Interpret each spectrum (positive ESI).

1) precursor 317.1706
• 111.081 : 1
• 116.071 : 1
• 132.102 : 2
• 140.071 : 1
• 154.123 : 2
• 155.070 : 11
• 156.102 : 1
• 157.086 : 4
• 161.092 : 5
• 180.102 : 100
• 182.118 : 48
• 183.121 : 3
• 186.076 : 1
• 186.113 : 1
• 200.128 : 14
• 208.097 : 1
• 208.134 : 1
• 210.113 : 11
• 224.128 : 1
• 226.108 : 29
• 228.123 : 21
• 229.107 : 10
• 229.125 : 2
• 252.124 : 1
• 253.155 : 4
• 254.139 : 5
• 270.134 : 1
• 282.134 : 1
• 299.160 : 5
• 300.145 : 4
Ion formula C14H25N2O6+; adduct and structure open. Possibly formed in the source. RT 172 s.
Annotated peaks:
- 155.070 C8H11O3+ loss of C6H14N2O3
- 161.092 C6H13N2O3+ loss of C8H12O3
- 180.102 C10H14NO2+ loss of C4H11NO4
- 182.118 C10H16NO2+ loss of C4H9NO4
- 200.128 C10H18NO3+ loss of C4H7NO3
- 210.113 C11H16NO3+ loss of C3H9NO3
- 226.108 C11H16NO4+ loss of C3H9NO2
- 228.123 C11H18NO4+ loss of C3H7NO2
- 229.107 C11H17O5+ loss of C3H8N2O
- 254.139 C13H20NO4+ loss of CH5NO2
- 299.160 C14H23N2O5+ loss of H2O

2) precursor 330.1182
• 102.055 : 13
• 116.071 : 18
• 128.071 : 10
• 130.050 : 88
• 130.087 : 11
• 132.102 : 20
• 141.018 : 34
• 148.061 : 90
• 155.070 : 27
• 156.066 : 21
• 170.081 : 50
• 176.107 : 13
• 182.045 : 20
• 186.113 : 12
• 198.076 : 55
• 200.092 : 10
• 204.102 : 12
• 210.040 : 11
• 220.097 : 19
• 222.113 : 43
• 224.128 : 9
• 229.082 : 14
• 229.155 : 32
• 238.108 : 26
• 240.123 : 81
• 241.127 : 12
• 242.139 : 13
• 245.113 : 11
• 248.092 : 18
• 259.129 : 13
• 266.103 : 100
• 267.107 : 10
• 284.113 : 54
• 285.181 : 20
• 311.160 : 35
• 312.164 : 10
C14H20NO8+; most likely C14H19NO8 as [M+H]+. No structure assigned. RT 174 s.
Annotated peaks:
- 102.055 C4H8NO2+
- 116.071 C5H10NO2+
- 128.071 C6H10NO2+
- 130.050 C5H8NO3+
- 130.087 C6H12NO2+
- 132.102 C6H14NO2+ loss of C8H6O6
- 141.018 C6H5O4+ loss of C8H15NO4
- 148.061 C5H10NO4+ loss of C9H10O4
- 155.070 C8H11O3+ loss of C6H9NO5
- 156.066 C7H10NO3+ loss of C7H10O5
- 170.081 C8H12NO3+ loss of C6H8O5
- 176.107 C11H14NO+ loss of C3H6O7
- 182.045 C8H8NO4+ loss of C6H12O4
- 186.113 C9H16NO3+ loss of C5H4O5
- 198.076 C9H12NO4+ loss of C5H8O4
- 200.092 C9H14NO4+ loss of C5H6O4
- 204.102 C12H14NO2+ loss of C2H6O6
- 210.040 C9H8NO5+ loss of C5H12O3
- 220.097 C12H14NO3+ loss of C2H6O5
- 222.113 C12H16NO3+ loss of C2H4O5
- 224.128 C12H18NO3+ loss of C2H2O5
- 238.108 C12H16NO4+ loss of C2H4O4
- 240.123 C12H18NO4+ loss of C2H2O4
- 242.139 C12H20NO4+ loss of C2O4
- 248.092 C13H14NO4+ loss of CH6O4
- 266.103 C13H16NO5+ loss of CH2O2 + H2O
- 284.113 C13H18NO6+ loss of CH2O2

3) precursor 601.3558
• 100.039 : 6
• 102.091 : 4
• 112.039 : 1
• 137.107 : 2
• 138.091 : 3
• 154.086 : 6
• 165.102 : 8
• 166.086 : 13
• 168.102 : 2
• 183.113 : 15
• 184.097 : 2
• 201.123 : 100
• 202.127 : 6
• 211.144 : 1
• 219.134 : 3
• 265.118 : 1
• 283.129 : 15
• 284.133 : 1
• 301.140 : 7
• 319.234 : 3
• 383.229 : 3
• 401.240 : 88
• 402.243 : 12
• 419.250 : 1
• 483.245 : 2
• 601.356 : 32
[M+H]+, C27H48N6O9, O=C1CCC(=O)N(O)CCCCCNC(=O)CCC(=O)N(O)CCCCCNC(=O)CCC(=O)N(O)CCCCCN1, deferrioxamine E [level 2]. Belongs to Phenylpropanoids and polyketides / Macrolactams. RT 175 s.
Annotated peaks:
- 100.039 C4H6NO2+
- 102.091 C5H12NO+
- 112.039 C5H6NO2+
- 138.091 C8H12NO+
- 154.086 C8H12NO2+
- 165.102 C9H13N2O+
- 166.086 C9H12NO2+
- 168.102 C9H14NO2+
- 183.113 C9H15N2O2+
- 201.123 C9H17N2O3+
- 219.134 C9H19N2O4+
- 283.129 C13H19N2O5+
- 301.140 C13H21N2O6+
- 319.234 C14H31N4O4+
- 401.240 C18H33N4O6+
- 419.250 C18H35N4O7+ loss of C9H14N2O2
- 483.245 C22H35N4O8+ loss of C5H14N2O
- 601.356 C27H49N6O9+ (precursor)

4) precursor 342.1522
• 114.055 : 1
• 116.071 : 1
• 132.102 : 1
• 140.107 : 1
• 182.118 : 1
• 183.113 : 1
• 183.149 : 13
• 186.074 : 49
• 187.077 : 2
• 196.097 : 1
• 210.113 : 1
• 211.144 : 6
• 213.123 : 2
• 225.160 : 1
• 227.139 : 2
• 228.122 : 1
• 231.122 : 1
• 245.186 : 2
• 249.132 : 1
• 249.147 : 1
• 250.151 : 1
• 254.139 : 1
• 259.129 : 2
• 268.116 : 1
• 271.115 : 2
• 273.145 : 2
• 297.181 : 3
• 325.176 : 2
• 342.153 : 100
C14H25NNaO7+; most likely C14H25NO7 as [M+Na]+. No structure assigned. Likely class: Carboxylic acids and derivatives. This ion alone may not settle the call. RT 177 s.
Annotated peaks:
- 186.074 C6H13NNaO4+ loss of C8H12O3
- 342.153 C14H25NNaO7+ (precursor)

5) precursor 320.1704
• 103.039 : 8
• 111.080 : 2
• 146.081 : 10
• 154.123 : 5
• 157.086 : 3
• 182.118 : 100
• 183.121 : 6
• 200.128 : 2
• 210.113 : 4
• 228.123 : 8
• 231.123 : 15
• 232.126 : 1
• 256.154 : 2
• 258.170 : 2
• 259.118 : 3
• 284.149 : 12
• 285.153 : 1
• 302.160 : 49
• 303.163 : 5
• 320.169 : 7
C14H26NO7+; most likely C14H25NO7 as [M+H]+. No structure assigned. Likely class: Carboxylic acids and derivatives. RT 178 s.
Annotated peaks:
- 103.039 C4H7O3+
- 146.081 C6H12NO3+ loss of C8H14O4
- 154.123 C9H16NO+ loss of C5H10O6
- 182.118 C10H16NO2+ loss of C4H10O5
- 210.113 C11H16NO3+ loss of C3H10O4
- 228.123 C11H18NO4+ loss of C3H8O3
- 231.123 C11H19O5+ loss of C3H7NO2
- 284.149 C14H22NO5+ loss of 2 H2O
- 302.160 C14H24NO6+ loss of H2O
- 320.169 C14H26NO7+ (precursor)

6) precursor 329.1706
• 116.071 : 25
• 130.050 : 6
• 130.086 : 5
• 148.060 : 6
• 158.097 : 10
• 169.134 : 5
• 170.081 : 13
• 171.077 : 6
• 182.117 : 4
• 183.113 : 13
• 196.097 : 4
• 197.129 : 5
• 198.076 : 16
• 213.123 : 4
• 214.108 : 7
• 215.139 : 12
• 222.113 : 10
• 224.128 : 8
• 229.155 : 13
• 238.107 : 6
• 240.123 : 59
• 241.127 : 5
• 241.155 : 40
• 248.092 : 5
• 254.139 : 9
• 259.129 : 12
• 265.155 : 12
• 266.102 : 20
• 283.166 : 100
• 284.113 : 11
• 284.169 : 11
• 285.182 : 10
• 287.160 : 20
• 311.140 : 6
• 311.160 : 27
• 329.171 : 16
C15H25N2O6+; most likely C15H24N2O6 as [M+H]+. No structure assigned. RT 178 s.
Annotated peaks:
- 116.071 C5H10NO2+
- 130.050 C5H8NO3+ loss of C10H17NO3
- 130.086 C6H12NO2+ loss of C9H13NO4
- 148.060 C5H10NO4+ loss of C10H15NO2
- 158.097 C11H12N+ loss of C4H13NO6
- 169.134 C9H17N2O+ loss of C6H8O5
- 170.081 C8H12NO3+ loss of C7H13NO3
- 171.077 C7H11N2O3+ loss of C8H14O3
- 182.117 C10H16NO2+ loss of C5H9NO4
- 183.113 C9H15N2O2+ loss of C6H10O4
- 196.097 C10H14NO3+ loss of C5H11NO3
- 197.129 C10H17N2O2+ loss of C5H8O4
- 198.076 C9H12NO4+ loss of C6H13NO2
- 213.123 C10H17N2O3+ loss of C5H8O3
- 214.108 C10H16NO4+ loss of C5H9NO2
- 215.139 C10H19N2O3+ loss of C5H6O3
- 222.113 C12H16NO3+ loss of C3H9NO3
- 224.128 C12H18NO3+ loss of C3H7NO3
- 229.155 C11H21N2O3+ loss of C4H4O3
- 238.107 C12H16NO4+ loss of C3H9NO2
- 240.123 C12H18NO4+ loss of C3H7NO2
- 241.155 C12H21N2O3+ loss of C3H4O3
- 248.092 C13H14NO4+ loss of C2H11NO2
- 254.139 C13H20NO4+ loss of C2H5NO2
- 259.129 C11H19N2O5+ loss of C4H6O
- 265.155 C14H21N2O3+ loss of CH2O2 + H2O
- 266.102 C13H16NO5+ loss of C2H9NO
- 283.166 C14H23N2O4+ loss of CH2O2
- 284.113 C13H18NO6+ loss of C2H7N
- 285.182 C14H25N2O4+ loss of CO2
- 287.160 C13H23N2O5+ loss of C2H2O
- 311.160 C15H23N2O5+ loss of H2O
- 329.171 C15H25N2O6+ (precursor)

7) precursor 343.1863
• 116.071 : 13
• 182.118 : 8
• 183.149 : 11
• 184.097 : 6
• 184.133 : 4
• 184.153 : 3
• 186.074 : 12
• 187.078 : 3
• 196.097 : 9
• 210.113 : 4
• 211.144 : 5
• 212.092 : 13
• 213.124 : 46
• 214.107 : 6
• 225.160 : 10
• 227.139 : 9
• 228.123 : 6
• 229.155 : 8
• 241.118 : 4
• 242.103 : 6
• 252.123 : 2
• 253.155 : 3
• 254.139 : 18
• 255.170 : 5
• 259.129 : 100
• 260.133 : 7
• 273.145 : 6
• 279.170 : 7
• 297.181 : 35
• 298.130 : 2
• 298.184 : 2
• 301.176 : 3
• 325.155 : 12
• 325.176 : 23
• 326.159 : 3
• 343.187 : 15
C16H27N2O6+; most likely C16H26N2O6 as [M+H]+. No structure assigned. RT 181 s.
Annotated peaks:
- 116.071 C5H10NO2+
- 182.118 C10H16NO2+ loss of C6H11NO4
- 183.149 C10H19N2O+ loss of C6H8O5
- 184.097 C9H14NO3+ loss of C7H13NO3
- 184.133 C10H18NO2+ loss of C6H9NO4
- 196.097 C10H14NO3+ loss of C6H13NO3
- 211.144 C11H19N2O2+ loss of C5H8O4
- 212.092 C10H14NO4+ loss of C6H13NO2
- 213.124 C10H17N2O3+ loss of C6H10O3
- 214.107 C10H16NO4+ loss of C6H11NO2
- 225.160 C12H21N2O2+ loss of C4H6O4
- 227.139 C11H19N2O3+ loss of C5H8O3
- 228.123 C11H18NO4+ loss of C5H9NO2
- 229.155 C11H21N2O3+ loss of C5H6O3
- 241.118 C11H17N2O4+ loss of C5H10O2
- 242.103 C11H16NO5+ loss of C5H11NO
- 254.139 C13H20NO4+ loss of C3H7NO2
- 255.170 C13H23N2O3+ loss of C3H4O3
- 259.129 C11H19N2O5+ loss of C5H8O
- 273.145 C12H21N2O5+ loss of C4H6O
- 279.170 C15H23N2O3+ loss of CH2O2 + H2O
- 297.181 C15H25N2O4+ loss of CH2O2
- 325.176 C16H25N2O5+ loss of H2O
- 343.187 C16H27N2O6+ (precursor)

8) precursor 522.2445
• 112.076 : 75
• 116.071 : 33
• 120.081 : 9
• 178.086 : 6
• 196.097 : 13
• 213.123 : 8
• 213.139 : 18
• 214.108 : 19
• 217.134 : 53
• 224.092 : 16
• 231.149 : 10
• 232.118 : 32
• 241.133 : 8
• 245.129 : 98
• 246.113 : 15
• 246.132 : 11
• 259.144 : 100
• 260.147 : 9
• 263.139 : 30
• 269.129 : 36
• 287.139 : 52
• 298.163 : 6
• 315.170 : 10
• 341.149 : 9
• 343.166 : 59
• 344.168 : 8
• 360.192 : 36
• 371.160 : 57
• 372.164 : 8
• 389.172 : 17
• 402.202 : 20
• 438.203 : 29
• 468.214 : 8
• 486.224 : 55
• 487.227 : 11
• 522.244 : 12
C25H36N3O9+; most likely C25H35N3O9 as [M+H]+. No structure assigned. RT 187 s.
Annotated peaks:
- 112.076 C6H10NO+
- 116.071 C5H10NO2+
- 120.081 C8H10N+
- 178.086 C10H12NO2+
- 196.097 C10H14NO3+
- 213.123 C10H17N2O3+
- 213.139 C14H17N2+
- 214.108 C10H16NO4+
- 217.134 C13H17N2O+
- 224.092 C11H14NO4+
- 231.149 C14H19N2O+
- 232.118 C10H18NO5+
- 241.133 C15H17N2O+
- 245.129 C14H17N2O2+
- 246.113 C14H16NO3+
- 259.144 C15H19N2O2+
- 263.139 C14H19N2O3+
- 269.129 C16H17N2O2+
- 287.139 C16H19N2O3+
- 315.170 C18H23N2O3+
- 341.149 C19H21N2O4+ loss of C6H15NO5
- 343.166 C19H23N2O4+ loss of C6H13NO5
- 360.192 C19H26N3O4+ loss of C6H10O5
- 371.160 C20H23N2O5+ loss of C5H13NO4
- 389.172 C20H25N2O6+ loss of C5H11NO3
- 402.202 C21H28N3O5+ loss of C4H8O4
- 438.203 C24H28N3O5+ loss of CH8O4
- 468.214 C25H30N3O6+ loss of 3 H2O
- 486.224 C25H32N3O7+ loss of 2 H2O
- 522.244 C25H36N3O9+ (precursor)
Chance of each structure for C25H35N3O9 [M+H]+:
- O=C(CN1CCCC1C(=O)NC(Cc1ccccc1)C(=O)N1CCCC1C(=O)O)C(O)C(O)C(O)CO (in silico), p=16%
- something else, p=84%

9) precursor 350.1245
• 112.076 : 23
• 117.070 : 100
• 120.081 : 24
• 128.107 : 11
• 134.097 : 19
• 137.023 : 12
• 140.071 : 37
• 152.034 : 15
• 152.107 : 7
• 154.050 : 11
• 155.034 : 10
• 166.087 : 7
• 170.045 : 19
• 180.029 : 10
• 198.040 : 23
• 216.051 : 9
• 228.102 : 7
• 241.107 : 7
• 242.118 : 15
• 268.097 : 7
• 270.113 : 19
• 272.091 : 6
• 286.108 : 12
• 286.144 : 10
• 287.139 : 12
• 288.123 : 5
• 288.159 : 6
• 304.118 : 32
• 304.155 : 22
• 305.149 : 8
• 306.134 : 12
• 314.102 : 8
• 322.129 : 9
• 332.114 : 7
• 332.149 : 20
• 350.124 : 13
Ion formula C17H20NO7+; adduct and structure open. RT 192 s.
Annotated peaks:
- 112.076 C6H10NO+
- 117.070 C9H9+
- 120.081 C8H10N+
- 128.107 C7H14NO+
- 134.097 C9H12N+
- 137.023 C7H5O3+
- 140.071 C7H10NO2+
- 152.034 C7H6NO3+ loss of C10H14O4
- 152.107 C9H14NO+ loss of C8H6O6
- 154.050 C7H8NO3+ loss of C10H12O4
- 155.034 C7H7O4+ loss of C10H13NO3
- 166.087 C9H12NO2+ loss of C8H8O5
- 170.045 C7H8NO4+ loss of C10H12O3
- 180.029 C8H6NO4+ loss of C9H14O3
- 198.040 C8H8NO5+ loss of C9H12O2
- 216.051 C8H10NO6+ loss of C9H10O
- 228.102 C14H14NO2+ loss of C3H6O5
- 241.107 C12H17O5+ loss of C5H3NO2
- 242.118 C15H16NO2+ loss of C2H4O5
- 268.097 C16H14NO3+ loss of CH6O4
- 270.113 C16H16NO3+ loss of CH4O4
- 272.091 C15H14NO4+ loss of C2H6O3
- 286.108 C16H16NO4+ loss of CH2O2 + H2O
- 288.123 C16H18NO4+ loss of CH2O3
- 304.118 C16H18NO5+ loss of CH2O2
- 306.134 C16H20NO5+ loss of CO2
- 314.102 C17H16NO5+ loss of 2 H2O
- 322.129 C16H20NO6+ loss of CO
- 332.114 C17H18NO6+ loss of H2O
- 350.124 C17H20NO7+ (precursor)

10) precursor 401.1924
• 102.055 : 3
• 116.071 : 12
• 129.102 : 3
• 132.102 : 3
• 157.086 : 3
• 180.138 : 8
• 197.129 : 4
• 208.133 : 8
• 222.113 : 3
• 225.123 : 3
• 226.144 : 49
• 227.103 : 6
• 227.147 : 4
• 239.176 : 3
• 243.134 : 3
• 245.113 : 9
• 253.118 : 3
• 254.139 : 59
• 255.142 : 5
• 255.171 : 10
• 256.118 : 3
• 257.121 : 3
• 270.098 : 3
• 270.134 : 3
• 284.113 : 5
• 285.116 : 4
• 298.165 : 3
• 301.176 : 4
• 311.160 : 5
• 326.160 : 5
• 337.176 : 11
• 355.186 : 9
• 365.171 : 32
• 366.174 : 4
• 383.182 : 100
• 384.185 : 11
C18H29N2O8+; most likely C18H28N2O8 as [M+H]+. No structure assigned. Likely class: Carboxylic acids and derivatives. RT 193 s.
Annotated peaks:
- 116.071 C5H10NO2+
- 180.138 C11H18NO+
- 197.129 C10H17N2O2+
- 208.133 C12H18NO2+ loss of C6H11NO6
- 226.144 C12H20NO3+ loss of C6H9NO5
- 227.103 C10H15N2O4+ loss of C8H14O4
- 245.113 C10H17N2O5+ loss of C8H12O3
- 254.139 C13H20NO4+ loss of C5H9NO4
- 255.171 C13H23N2O3+ loss of C5H6O5
- 284.113 C13H18NO6+ loss of C5H11NO2
- 311.160 C15H23N2O5+ loss of C3H6O3
- 326.160 C16H24NO6+ loss of C2H5NO2
- 337.176 C17H25N2O5+ loss of CH2O2 + H2O
- 355.186 C17H27N2O6+ loss of CH2O2
- 365.171 C18H25N2O6+ loss of 2 H2O
- 383.182 C18H27N2O7+ loss of H2O

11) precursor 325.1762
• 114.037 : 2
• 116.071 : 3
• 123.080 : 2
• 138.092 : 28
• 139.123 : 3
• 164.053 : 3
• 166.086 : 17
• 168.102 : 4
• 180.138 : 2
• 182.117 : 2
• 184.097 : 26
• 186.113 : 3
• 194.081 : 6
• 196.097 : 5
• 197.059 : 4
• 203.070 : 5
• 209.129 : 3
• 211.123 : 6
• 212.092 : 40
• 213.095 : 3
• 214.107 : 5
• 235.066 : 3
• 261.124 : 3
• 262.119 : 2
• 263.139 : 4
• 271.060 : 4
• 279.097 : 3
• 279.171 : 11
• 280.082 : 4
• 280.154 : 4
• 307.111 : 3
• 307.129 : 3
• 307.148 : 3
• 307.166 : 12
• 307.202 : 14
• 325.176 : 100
Tentative composition C16H25N2O5+. RT 193 s.
Annotated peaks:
- 116.071 C5H10NO2+
- 123.080 C8H11O+
- 138.092 C8H12NO+ loss of C8H13NO4
- 139.123 C8H15N2+ loss of C8H10O5
- 166.086 C9H12NO2+ loss of C7H13NO3
- 168.102 C9H14NO2+ loss of C7H11NO3
- 180.138 C11H18NO+ loss of C5H7NO4
- 182.117 C10H16NO2+ loss of C6H9NO3
- 184.097 C9H14NO3+ loss of C7H11NO2
- 186.113 C9H16NO3+ loss of C7H9NO2
- 194.081 C10H12NO3+ loss of C6H13NO2
- 196.097 C10H14NO3+ loss of C6H11NO2
- 197.059 C13H9O2+ loss of C3H16N2O3
- 209.129 C11H17N2O2+ loss of C5H8O3
- 211.123 C14H15N2+ loss of C2H10O5
- 212.092 C10H14NO4+ loss of C6H11NO
- 214.107 C10H16NO4+ loss of C6H9NO
- 261.124 C14H17N2O3+ loss of C2H8O2
- 263.139 C14H19N2O3+ loss of C2H6O2
- 279.171 C15H23N2O3+ loss of CH2O2
- 280.154 C15H22NO4+ loss of CH3NO
- 307.166 C16H23N2O4+ loss of H2O
- 325.176 C16H25N2O5+ (precursor)

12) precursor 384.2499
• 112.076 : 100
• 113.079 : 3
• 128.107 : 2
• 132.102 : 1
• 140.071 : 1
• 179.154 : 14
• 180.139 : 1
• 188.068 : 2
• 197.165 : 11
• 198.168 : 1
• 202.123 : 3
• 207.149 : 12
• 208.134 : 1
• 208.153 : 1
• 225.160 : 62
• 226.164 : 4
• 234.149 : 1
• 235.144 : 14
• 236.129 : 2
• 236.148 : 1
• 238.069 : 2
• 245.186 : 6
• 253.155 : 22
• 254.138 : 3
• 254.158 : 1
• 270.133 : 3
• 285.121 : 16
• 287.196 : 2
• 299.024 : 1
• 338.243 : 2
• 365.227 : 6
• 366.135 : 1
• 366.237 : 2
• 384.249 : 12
C19H34N3O5+; most likely C19H33N3O5 as [M+H]+. No structure assigned. Likely class: Carboxylic acids and derivatives. RT 194 s.
Annotated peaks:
- 112.076 C6H10NO+
- 179.154 C11H19N2+
- 197.165 C11H21N2O+ loss of C8H13NO4
- 207.149 C12H19N2O+ loss of C7H15NO4
- 225.160 C12H21N2O2+ loss of C7H13NO3
- 235.144 C13H19N2O2+ loss of C6H15NO3
- 245.186 C12H25N2O3+ loss of C7H9NO2
- 253.155 C13H21N2O3+ loss of C6H13NO2
- 384.249 C19H34N3O5+ (precursor)

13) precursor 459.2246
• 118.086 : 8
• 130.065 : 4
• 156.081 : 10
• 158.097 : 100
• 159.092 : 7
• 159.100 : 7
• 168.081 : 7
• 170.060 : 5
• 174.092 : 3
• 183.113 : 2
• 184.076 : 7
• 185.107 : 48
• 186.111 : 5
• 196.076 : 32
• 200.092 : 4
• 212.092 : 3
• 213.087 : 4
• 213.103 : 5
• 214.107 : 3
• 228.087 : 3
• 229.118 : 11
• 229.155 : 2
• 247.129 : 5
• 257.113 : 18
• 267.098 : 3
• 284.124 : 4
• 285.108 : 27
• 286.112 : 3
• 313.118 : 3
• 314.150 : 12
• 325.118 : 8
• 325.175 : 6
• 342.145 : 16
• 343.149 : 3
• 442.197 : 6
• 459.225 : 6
C23H31N4O6+; most likely C23H30N4O6 as [M+H]+. No structure assigned. Likely class: Carboxylic acids and derivatives. RT 195 s.
Annotated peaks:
- 118.086 C5H12NO2+
- 130.065 C9H8N+
- 156.081 C11H10N+
- 158.097 C11H12N+
- 159.092 C10H11N2+
- 168.081 C12H10N+
- 170.060 C11H8NO+
- 184.076 C12H10NO+
- 185.107 C12H13N2+
- 196.076 C13H10NO+
- 213.087 C9H13N2O4+
- 213.103 C13H13N2O+
- 229.118 C10H17N2O4+
- 247.129 C10H19N2O5+
- 257.113 C11H17N2O5+
- 285.108 C12H17N2O6+ loss of C11H14N2
- 314.150 C17H20N3O3+ loss of C6H11NO3
- 325.118 C18H17N2O4+ loss of C5H14N2O2
- 325.175 C16H25N2O5+ loss of C7H6N2O
- 342.145 C18H20N3O4+ loss of C5H11NO2
- 442.197 C23H28N3O6+ loss of NH3
- 459.225 C23H31N4O6+ (precursor)

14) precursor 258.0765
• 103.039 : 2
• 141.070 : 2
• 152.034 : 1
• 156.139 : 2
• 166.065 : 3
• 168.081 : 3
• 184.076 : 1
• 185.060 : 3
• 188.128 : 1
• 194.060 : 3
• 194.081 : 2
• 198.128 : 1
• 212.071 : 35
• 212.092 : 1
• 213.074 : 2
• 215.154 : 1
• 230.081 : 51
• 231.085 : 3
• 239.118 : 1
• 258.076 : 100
C14H12NO4+; most likely C14H11NO4 as [M+H]+. No structure assigned. RT 197 s.
Annotated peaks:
- 103.039 C4H7O3+ loss of C10H5NO
- 166.065 C12H8N+ loss of C2H4O4
- 168.081 C12H10N+ loss of C2H2O4
- 185.060 C12H9O2+ loss of C2H3NO2
- 194.060 C13H8NO+ loss of CH2O2 + H2O
- 212.071 C13H10NO2+ loss of CH2O2
- 230.081 C13H12NO3+ loss of CO
- 258.076 C14H12NO4+ (precursor)

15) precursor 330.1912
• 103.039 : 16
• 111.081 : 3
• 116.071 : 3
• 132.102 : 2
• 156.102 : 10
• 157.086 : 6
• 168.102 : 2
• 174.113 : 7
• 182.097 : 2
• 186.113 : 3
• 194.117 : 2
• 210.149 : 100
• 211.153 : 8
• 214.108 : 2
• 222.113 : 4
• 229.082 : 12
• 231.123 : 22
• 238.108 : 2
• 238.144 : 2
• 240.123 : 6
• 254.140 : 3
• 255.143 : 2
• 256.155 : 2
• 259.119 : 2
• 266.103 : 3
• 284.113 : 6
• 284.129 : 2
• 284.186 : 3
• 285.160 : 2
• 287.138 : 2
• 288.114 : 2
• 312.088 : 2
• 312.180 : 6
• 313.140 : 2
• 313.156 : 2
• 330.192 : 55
Ion formula C16H28NO6+; adduct and structure open. RT 201 s.
Annotated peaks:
- 103.039 C4H7O3+
- 156.102 C8H14NO2+ loss of C8H14O4
- 157.086 C8H13O3+ loss of C8H15NO3
- 174.113 C8H16NO3+ loss of C8H12O3
- 210.149 C12H20NO2+ loss of C4H8O4
- 231.123 C11H19O5+ loss of C5H9NO
- 240.123 C12H18NO4+ loss of C4H10O2
- 312.180 C16H26NO5+ loss of H2O
- 330.192 C16H28NO6+ (precursor)

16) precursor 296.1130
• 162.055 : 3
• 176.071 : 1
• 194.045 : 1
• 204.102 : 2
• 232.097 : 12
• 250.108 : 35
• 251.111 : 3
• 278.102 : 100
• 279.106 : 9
C14H18NO6+; most likely C14H17NO6 as [M+H]+. No structure assigned. RT 203 s.
Annotated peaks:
- 232.097 C13H14NO3+ loss of CH2O2 + H2O
- 250.108 C13H16NO4+ loss of CH2O2
- 278.102 C14H16NO5+ loss of H2O

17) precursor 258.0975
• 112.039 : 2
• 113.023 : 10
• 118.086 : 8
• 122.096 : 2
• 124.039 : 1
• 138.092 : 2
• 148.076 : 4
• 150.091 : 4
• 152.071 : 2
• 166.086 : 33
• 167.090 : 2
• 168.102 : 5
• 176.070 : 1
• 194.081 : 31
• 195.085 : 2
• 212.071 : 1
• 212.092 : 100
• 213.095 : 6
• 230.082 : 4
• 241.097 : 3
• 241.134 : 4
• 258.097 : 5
Ion formula C11H16NO6+; adduct and structure open. Likely class: Carboxylic acids and derivatives. RT 208 s.
Annotated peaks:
- 113.023 C5H5O3+ loss of C6H11NO3
- 118.086 C5H12NO2+ loss of C6H4O4
- 148.076 C9H10NO+ loss of C2H6O5
- 166.086 C9H12NO2+ loss of C2H4O4
- 168.102 C9H14NO2+ loss of C2H2O4
- 194.081 C10H12NO3+ loss of CH2O2 + H2O
- 212.092 C10H14NO4+ loss of CH2O2
- 258.097 C11H16NO6+ (precursor)

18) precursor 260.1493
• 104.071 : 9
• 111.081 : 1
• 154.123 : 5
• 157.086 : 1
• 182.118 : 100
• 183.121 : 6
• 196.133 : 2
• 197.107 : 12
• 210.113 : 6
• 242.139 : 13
C12H22NO5+; most likely C12H21NO5 as [M+H]+. No structure assigned. Likely class: Carboxylic acids and derivatives. RT 213 s.
Annotated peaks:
- 104.071 C4H10NO2+ loss of C8H12O3
- 154.123 C9H16NO+ loss of C3H6O4
- 182.118 C10H16NO2+ loss of C2H6O3
- 210.113 C11H16NO3+ loss of CH6O2
- 242.139 C12H20NO4+ loss of H2O

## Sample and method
Organism: Actinobacteria bacterium OK006
MS platform: Q Exactive
Study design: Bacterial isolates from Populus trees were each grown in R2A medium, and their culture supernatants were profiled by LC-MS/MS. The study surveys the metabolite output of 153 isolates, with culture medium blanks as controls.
Strain: Actinobacteria bacterium OK006
Medium: R2A
Material: culture supernatant
Method: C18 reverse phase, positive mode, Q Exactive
Extract: methanol-water (1:1)
Dataset: Populus trees 153 microbial isolates
